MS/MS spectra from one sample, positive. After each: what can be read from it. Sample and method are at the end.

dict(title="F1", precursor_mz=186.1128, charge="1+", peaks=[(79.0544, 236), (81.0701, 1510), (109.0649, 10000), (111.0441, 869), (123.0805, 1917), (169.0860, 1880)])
The ion is C9H16NO3+. Estimated probability 1.00. It comes off at 4.1 min.
Peaks: 81.0701 C6H9+ (loss of C3H7NO3) | 109.0649 C7H9O+ (loss of C2H7NO2) | 111.0441 C6H7O2+ (loss of C3H9NO) | 123.0805 C8H11O+ (loss of CH5NO2) | 169.0860 C9H13O3+ (loss of NH3)

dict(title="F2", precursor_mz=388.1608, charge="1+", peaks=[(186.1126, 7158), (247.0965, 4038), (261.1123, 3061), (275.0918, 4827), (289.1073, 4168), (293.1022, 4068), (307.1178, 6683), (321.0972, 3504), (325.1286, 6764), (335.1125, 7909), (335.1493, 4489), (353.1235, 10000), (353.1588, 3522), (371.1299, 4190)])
The ion is C17H26NO9+. Estimated probability 1.00. It comes off at 4.2 min.
Peaks: 186.1126 C9H16NO3+ | 247.0965 C14H15O4+ (loss of C3H11NO5) | 261.1123 C15H17O4+ (loss of C2H9NO5) | 275.0918 C15H15O5+ (loss of C2H11NO4) | 289.1073 C16H17O5+ (loss of CH9NO4) | 293.1022 C15H17O6+ (loss of C2H9NO3) | 307.1178 C16H19O6+ (loss of CH7NO3) | 321.0972 C16H17O7+ (loss of CH9NO2) | 325.1286 C16H21O7+ (loss of CH5NO2) | 335.1125 C17H19O7+ (loss of 2 H2O + NH3) | 353.1235 C17H21O8+ (loss of H2O + NH3)

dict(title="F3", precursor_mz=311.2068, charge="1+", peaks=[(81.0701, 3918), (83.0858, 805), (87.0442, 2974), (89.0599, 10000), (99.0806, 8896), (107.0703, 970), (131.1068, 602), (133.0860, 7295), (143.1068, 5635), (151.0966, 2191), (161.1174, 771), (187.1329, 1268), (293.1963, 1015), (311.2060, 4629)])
Likely formula C14H30O7 ([M+H]+, ion C14H31O7+). Estimated probability 0.99. It comes off at 4.2 min.
Peaks: 81.0701 C6H9+ | 83.0858 C6H11+ | 87.0442 C4H7O2+ | 89.0599 C4H9O2+ | 99.0806 C6H11O+ | 107.0703 C4H11O3+ | 131.1068 C7H15O2+ (loss of C7H16O5) | 133.0860 C6H13O3+ (loss of C8H18O4) | 143.1068 C8H15O2+ (loss of C6H16O5) | 151.0966 C6H15O4+ (loss of C8H16O3) | 161.1174 C8H17O3+ (loss of C6H14O4) | 293.1963 C14H29O6+ (loss of H2O) | 311.2060 C14H31O7+ (precursor)

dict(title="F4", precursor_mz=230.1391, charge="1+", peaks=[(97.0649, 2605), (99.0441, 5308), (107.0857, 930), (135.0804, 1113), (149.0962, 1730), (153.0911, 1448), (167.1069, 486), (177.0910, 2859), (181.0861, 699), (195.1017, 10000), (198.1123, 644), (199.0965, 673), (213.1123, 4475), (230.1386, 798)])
The ion is C11H20NO4+. Likely class: Lactones. Estimated probability 1.00. It comes off at 4.2 min.
Peaks: 97.0649 C6H9O+ (loss of C5H11NO3) | 99.0441 C5H7O2+ (loss of C6H13NO2) | 107.0857 C8H11+ (loss of C3H9NO4) | 135.0804 C9H11O+ (loss of C2H9NO3) | 149.0962 C10H13O+ (loss of CH7NO3) | 153.0911 C9H13O2+ (loss of C2H7NO2) | 167.1069 C10H15O2+ (loss of CH5NO2) | 177.0910 C11H13O2+ (loss of 2 H2O + NH3) | 181.0861 C10H13O3+ (loss of CH7NO) | 195.1017 C11H15O3+ (loss of H2O + NH3) | 198.1123 C10H16NO3+ (loss of CH4O) | 199.0965 C10H15O4+ (loss of CH5N) | 213.1123 C11H17O4+ (loss of NH3) | 230.1386 C11H20NO4+ (precursor)

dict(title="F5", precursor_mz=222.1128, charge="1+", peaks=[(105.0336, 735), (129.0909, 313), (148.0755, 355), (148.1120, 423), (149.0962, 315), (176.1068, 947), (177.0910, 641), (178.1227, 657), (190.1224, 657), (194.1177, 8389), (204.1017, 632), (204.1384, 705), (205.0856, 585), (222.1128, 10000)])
The ion is C12H16NO3+. Estimated probability 1.00. It comes off at 4.2 min.
Peaks: 105.0336 C7H5O+ (loss of C5H11NO2) | 148.0755 C9H10NO+ (loss of C3H6O2) | 148.1120 C10H14N+ (loss of C2H2O3) | 176.1068 C11H14NO+ (loss of CH2O2) | 177.0910 C11H13O2+ (loss of CH3NO) | 178.1227 C11H16NO+ (loss of CO2) | 194.1177 C11H16NO2+ (loss of CO) | 204.1017 C12H14NO2+ (loss of H2O) | 205.0856 C12H13O3+ (loss of NH3) | 222.1128 C12H16NO3+ (precursor)

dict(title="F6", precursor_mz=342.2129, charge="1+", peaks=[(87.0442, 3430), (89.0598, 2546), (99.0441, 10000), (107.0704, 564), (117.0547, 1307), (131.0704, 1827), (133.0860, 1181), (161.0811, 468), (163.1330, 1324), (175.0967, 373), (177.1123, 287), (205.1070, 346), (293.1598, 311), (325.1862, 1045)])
Likely formula C14H28O8 ([M+NH4]+, ion C14H32NO8+). Estimated probability 0.99. It comes off at 4.2 min.
Peaks: 87.0442 C4H7O2+ | 89.0598 C4H9O2+ | 99.0441 C5H7O2+ | 107.0704 C4H11O3+ | 117.0547 C5H9O3+ | 131.0704 C6H11O3+ | 133.0860 C6H13O3+ | 161.0811 C7H13O4+ (loss of C7H19NO4) | 163.1330 C8H19O3+ (loss of C6H13NO5) | 325.1862 C14H29O8+ (loss of NH3)
Ranked candidates for C14H28O8 [M+NH4]+: COC(=O)CCOCCOCCOCCOCCOCCO, p=0.23 | none of these, p=0.77

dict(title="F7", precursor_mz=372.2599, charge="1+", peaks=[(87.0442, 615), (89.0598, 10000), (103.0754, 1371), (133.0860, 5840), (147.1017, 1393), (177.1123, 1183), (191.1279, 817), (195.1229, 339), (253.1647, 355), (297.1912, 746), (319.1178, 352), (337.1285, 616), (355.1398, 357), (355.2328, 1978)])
Likely formula C16H34O8 ([M+NH4]+, ion C16H38NO8+). Likely class: Organooxygen compounds. Estimated probability 0.99. It comes off at 4.2 min.
Peaks: 87.0442 C4H7O2+ | 89.0598 C4H9O2+ | 103.0754 C5H11O2+ | 133.0860 C6H13O3+ | 147.1017 C7H15O3+ | 177.1123 C8H17O4+ (loss of C8H21NO4) | 191.1279 C9H19O4+ (loss of C7H19NO4) | 297.1912 C13H29O7+ (loss of C3H9NO) | 355.2328 C16H35O8+ (loss of NH3)

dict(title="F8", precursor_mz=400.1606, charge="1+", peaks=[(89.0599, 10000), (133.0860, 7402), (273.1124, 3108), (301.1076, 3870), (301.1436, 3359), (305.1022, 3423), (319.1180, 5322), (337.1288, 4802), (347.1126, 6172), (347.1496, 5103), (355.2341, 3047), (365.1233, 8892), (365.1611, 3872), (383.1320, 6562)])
Likely formula C18H22O9 ([M+NH4]+, ion C18H26NO9+). Estimated probability 0.95. It comes off at 4.2 min.
Peaks: 89.0599 C4H9O2+ | 133.0860 C6H13O3+ | 273.1124 C16H17O4+ (loss of C2H9NO5) | 301.1076 C17H17O5+ (loss of CH9NO4) | 305.1022 C16H17O6+ (loss of C2H9NO3) | 319.1180 C17H19O6+ (loss of CH7NO3) | 337.1288 C17H21O7+ (loss of CH5NO2) | 347.1126 C18H19O7+ (loss of 2 H2O + NH3) | 365.1233 C18H21O8+ (loss of H2O + NH3)

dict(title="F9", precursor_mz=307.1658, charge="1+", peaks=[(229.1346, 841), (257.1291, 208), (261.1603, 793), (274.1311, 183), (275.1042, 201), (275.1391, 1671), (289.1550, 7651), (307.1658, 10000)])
The ion is C16H23N2O4+. Estimated probability 1.00. It comes off at 4.2 min.
Peaks: 229.1346 C14H17N2O+ (loss of C2H6O3) | 261.1603 C15H21N2O2+ (loss of CH2O2) | 275.1391 C15H19N2O3+ (loss of CH4O) | 289.1550 C16H21N2O3+ (loss of H2O) | 307.1658 C16H23N2O4+ (precursor)

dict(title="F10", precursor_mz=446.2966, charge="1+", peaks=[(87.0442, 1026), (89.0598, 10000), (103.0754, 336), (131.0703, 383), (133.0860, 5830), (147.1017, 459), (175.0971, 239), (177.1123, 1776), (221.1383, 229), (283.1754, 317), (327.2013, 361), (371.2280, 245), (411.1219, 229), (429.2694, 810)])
Likely formula C19H40O10 ([M+NH4]+, ion C19H44NO10+). Estimated probability 0.99. It comes off at 4.3 min.
Peaks: 87.0442 C4H7O2+ | 89.0598 C4H9O2+ | 133.0860 C6H13O3+ | 147.1017 C7H15O3+ | 177.1123 C8H17O4+ | 429.2694 C19H41O10+ (loss of NH3)
Ranked candidates for C19H40O10 [M+NH4]+: CC(O)COCCOCCOCCOCCOCCOCCOCCOCCO, p=0.27 | CC(CO)OCCOCCOCCOCCOCCOCCOCCOCCO (in silico), p=0.09 | nonaethylene glycol monomethyl ether, COCCOCCOCCOCCOCCOCCOCCOCCOCCO, p=0.07 | OCCCOCCOCCOCCOCCOCCOCCOCCOCCO (in silico), p=0.04 | none of these, p=0.53

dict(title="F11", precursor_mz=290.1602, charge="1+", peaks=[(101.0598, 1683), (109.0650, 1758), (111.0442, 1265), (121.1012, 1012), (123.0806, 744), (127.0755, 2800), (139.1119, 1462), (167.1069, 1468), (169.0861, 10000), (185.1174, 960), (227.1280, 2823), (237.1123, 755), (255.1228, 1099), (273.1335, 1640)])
The ion is C13H24NO6+. Estimated probability 0.99. It comes off at 4.3 min.
Peaks: 101.0598 C5H9O2+ (loss of C8H15NO4) | 109.0650 C7H9O+ (loss of C6H15NO5) | 111.0442 C6H7O2+ (loss of C7H17NO4) | 121.1012 C9H13+ (loss of C4H11NO6) | 123.0806 C8H11O+ (loss of C5H13NO5) | 127.0755 C7H11O2+ (loss of C6H13NO4) | 139.1119 C9H15O+ (loss of C4H9NO5) | 167.1069 C10H15O2+ (loss of C3H9NO4) | 169.0861 C9H13O3+ (loss of C4H11NO3) | 185.1174 C10H17O3+ (loss of C3H7NO3) | 227.1280 C12H19O4+ (loss of CH5NO2) | 237.1123 C13H17O4+ (loss of 2 H2O + NH3) | 255.1228 C13H19O5+ (loss of H2O + NH3) | 273.1335 C13H21O6+ (loss of NH3)

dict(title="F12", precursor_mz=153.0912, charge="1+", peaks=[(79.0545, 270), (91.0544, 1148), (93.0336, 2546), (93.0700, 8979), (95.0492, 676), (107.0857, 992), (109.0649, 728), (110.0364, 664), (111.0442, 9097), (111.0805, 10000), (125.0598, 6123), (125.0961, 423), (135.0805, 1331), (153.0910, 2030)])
The ion is C9H13O2+. Estimated probability 1.00. It comes off at 4.3 min.
Peaks: 91.0544 C7H7+ (loss of C2H6O2) | 93.0336 C6H5O+ (loss of C3H8O) | 93.0700 C7H9+ (loss of C2H4O2) | 95.0492 C6H7O+ (loss of C3H6O) | 107.0857 C8H11+ (loss of CH2O2) | 109.0649 C7H9O+ (loss of C2H4O) | 111.0442 C6H7O2+ (loss of C3H6) | 111.0805 C7H11O+ (loss of C2H2O) | 125.0598 C7H9O2+ (loss of C2H4) | 125.0961 C8H13O+ (loss of CO) | 135.0805 C9H11O+ (loss of H2O) | 153.0910 C9H13O2+ (precursor)

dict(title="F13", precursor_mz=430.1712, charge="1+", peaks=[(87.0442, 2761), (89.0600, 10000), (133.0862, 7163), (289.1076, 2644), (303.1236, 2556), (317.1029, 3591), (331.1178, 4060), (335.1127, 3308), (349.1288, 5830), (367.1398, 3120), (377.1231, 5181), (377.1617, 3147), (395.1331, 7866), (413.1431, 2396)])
Likely formula C19H24O10 ([M+NH4]+, ion C19H28NO10+). Estimated probability 0.97. It comes off at 4.3 min.
Peaks: 87.0442 C4H7O2+ | 89.0600 C4H9O2+ | 133.0862 C6H13O3+ | 289.1076 C16H17O5+ (loss of C3H11NO5) | 303.1236 C17H19O5+ (loss of C2H9NO5) | 317.1029 C17H17O6+ (loss of C2H11NO4) | 331.1178 C18H19O6+ (loss of CH9NO4) | 335.1127 C17H19O7+ (loss of C2H9NO3) | 349.1288 C18H21O7+ (loss of CH7NO3) | 367.1398 C18H23O8+ (loss of CH5NO2) | 377.1231 C19H21O8+ (loss of 2 H2O + NH3) | 395.1331 C19H23O9+ (loss of H2O + NH3)

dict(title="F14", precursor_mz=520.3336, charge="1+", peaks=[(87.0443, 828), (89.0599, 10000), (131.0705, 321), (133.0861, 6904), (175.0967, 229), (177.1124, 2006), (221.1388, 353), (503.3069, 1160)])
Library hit: undecaethylene glycol; C22H46O12; [M+NH4]+; C(COCCOCCOCCO)OCCOCCOCCOCCOCCOCCOCCO. It comes off at 4.3 min.
Peaks: 87.0443 C4H7O2+ | 89.0599 C4H9O2+ (piece *CCOCCO) | 131.0705 C6H11O3+ | 133.0861 C6H13O3+ (piece *CCOCCOCCO) | 175.0967 C8H15O4+ | 177.1124 C8H17O4+ (piece *CCOCCOCCOCCO) | 221.1388 C10H21O5+ (piece *CCOCCOCCOCCOCCO) | 503.3069 C22H47O12+ (loss of NH3)

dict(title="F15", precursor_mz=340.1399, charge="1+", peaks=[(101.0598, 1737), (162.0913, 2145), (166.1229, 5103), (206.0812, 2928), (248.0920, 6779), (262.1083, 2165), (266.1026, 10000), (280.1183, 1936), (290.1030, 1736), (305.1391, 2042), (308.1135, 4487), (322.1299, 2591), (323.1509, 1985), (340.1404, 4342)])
Likely formula C16H21NO7 ([M+H]+, ion C16H22NO7+). Estimated probability 0.76. It comes off at 4.3 min.
Peaks: 101.0598 C5H9O2+ | 162.0913 C10H12NO+ (loss of C6H10O6) | 166.1229 C10H16NO+ (loss of C6H6O6) | 206.0812 C11H12NO3+ (loss of C5H10O4) | 248.0920 C13H14NO4+ (loss of C3H8O3) | 262.1083 C14H16NO4+ (loss of C2H6O3) | 266.1026 C13H16NO5+ (loss of C3H6O2) | 280.1183 C14H18NO5+ (loss of C2H4O2) | 290.1030 C15H16NO5+ (loss of CH6O2) | 308.1135 C15H18NO6+ (loss of CH4O) | 340.1404 C16H22NO7+ (precursor)

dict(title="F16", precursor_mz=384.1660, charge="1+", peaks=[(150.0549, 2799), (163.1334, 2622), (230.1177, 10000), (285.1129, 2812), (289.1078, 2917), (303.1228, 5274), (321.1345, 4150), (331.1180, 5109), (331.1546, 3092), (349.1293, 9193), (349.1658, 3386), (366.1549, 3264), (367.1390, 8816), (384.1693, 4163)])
The ion is C18H26NO8+. Estimated probability 1.00. It comes off at 4.3 min.
Peaks: 150.0549 C8H8NO2+ | 163.1334 C8H19O3+ | 230.1177 C14H16NO2+ (loss of C4H10O6) | 285.1129 C17H17O4+ (loss of CH9NO4) | 289.1078 C16H17O5+ (loss of C2H9NO3) | 303.1228 C17H19O5+ (loss of CH7NO3) | 331.1180 C18H19O6+ (loss of 2 H2O + NH3) | 349.1293 C18H21O7+ (loss of H2O + NH3) | 366.1549 C18H24NO7+ (loss of H2O) | 367.1390 C18H23O8+ (loss of NH3) | 384.1693 C18H26NO8+ (precursor)

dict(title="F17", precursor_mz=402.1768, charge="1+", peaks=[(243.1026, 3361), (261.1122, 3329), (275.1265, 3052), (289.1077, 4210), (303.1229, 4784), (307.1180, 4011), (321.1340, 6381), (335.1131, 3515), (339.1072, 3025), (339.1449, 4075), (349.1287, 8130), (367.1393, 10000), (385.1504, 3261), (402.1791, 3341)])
Likely formula C18H24O9 ([M+NH4]+, ion C18H28NO9+). Estimated probability 0.98. It comes off at 4.3 min.
Peaks: 243.1026 C15H15O3+ (loss of C3H13NO6) | 261.1122 C15H17O4+ (loss of C3H11NO5) | 289.1077 C16H17O5+ (loss of C2H11NO4) | 303.1229 C17H19O5+ (loss of CH9NO4) | 307.1180 C16H19O6+ (loss of C2H9NO3) | 321.1340 C17H21O6+ (loss of CH7NO3) | 335.1131 C17H19O7+ (loss of CH9NO2) | 339.1072 C16H19O8+ (loss of C2H9NO) | 339.1449 C17H23O7+ (loss of CH5NO2) | 349.1287 C18H21O7+ (loss of 2 H2O + NH3) | 367.1393 C18H23O8+ (loss of H2O + NH3) | 385.1504 C18H25O9+ (loss of NH3) | 402.1791 C18H28NO9+ (precursor)

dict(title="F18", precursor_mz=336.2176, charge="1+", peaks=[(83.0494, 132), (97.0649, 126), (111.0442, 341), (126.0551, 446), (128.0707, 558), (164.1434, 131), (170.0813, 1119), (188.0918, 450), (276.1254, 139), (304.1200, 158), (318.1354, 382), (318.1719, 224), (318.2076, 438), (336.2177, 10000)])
Ion formula probably C19H30NO4+. Estimated probability 0.82. It comes off at 4.3 min.
Peaks: 83.0494 C5H7O+ | 97.0649 C6H9O+ | 111.0442 C6H7O2+ | 126.0551 C6H8NO2+ | 128.0707 C6H10NO2+ | 164.1434 C11H18N+ (loss of C8H12O4) | 170.0813 C8H12NO3+ (loss of C11H18O) | 188.0918 C8H14NO4+ (loss of C11H16) | 336.2177 C19H30NO4+ (precursor)

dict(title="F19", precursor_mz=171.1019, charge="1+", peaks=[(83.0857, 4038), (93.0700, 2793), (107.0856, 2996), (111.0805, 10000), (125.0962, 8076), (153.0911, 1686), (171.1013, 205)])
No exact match. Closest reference: 3-phenyllactic acid, O=C(O)C(O)Cc1ccccc1 ([M+H]+ 167.0703), shifted by +4.0313 (+H4). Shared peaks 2, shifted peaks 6. Formula C9H14O3, [M+H]+. Likely change: four more hydrogens. The scaffold is a hypothesis. It comes off at 4.4 min.
Peaks: 83.0857 C6H11+ (loss of C3H4O3) | 93.0700 C7H9+ (loss of C2H6O3) | 107.0856 C8H11+ (loss of CH2O2 + H2O) | 111.0805 C7H11O+ (loss of C2H4O2) | 125.0962 C8H13O+ (loss of CH2O2) | 153.0911 C9H13O2+ (loss of H2O) | 171.1013 C9H15O3+ (precursor)

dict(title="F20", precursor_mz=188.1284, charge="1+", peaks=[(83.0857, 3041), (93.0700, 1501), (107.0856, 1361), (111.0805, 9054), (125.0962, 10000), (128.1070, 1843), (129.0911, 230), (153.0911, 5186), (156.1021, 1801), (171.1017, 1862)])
The ion is C9H18NO3+. Estimated probability 1.00. It comes off at 4.4 min.
Peaks: 83.0857 C6H11+ (loss of C3H7NO3) | 93.0700 C7H9+ (loss of C2H9NO3) | 107.0856 C8H11+ (loss of CH7NO3) | 111.0805 C7H11O+ (loss of C2H7NO2) | 125.0962 C8H13O+ (loss of CH5NO2) | 128.1070 C7H14NO+ (loss of C2H4O2) | 153.0911 C9H13O2+ (loss of H2O + NH3) | 156.1021 C8H14NO2+ (loss of CH4O) | 171.1017 C9H15O3+ (loss of NH3)

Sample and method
Source given for the study: environmental samples
Mass spectrometer: Q Exactive
Preparation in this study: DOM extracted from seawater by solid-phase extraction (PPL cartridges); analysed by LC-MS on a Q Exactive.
Sample: material: coral reef seawater dissolved organic matter; extract: solid-phase extraction (PPL); setting: coral reef; method: Q Exactive LC-MS
Title: DOM - Curacao Coral Reef
Keywords: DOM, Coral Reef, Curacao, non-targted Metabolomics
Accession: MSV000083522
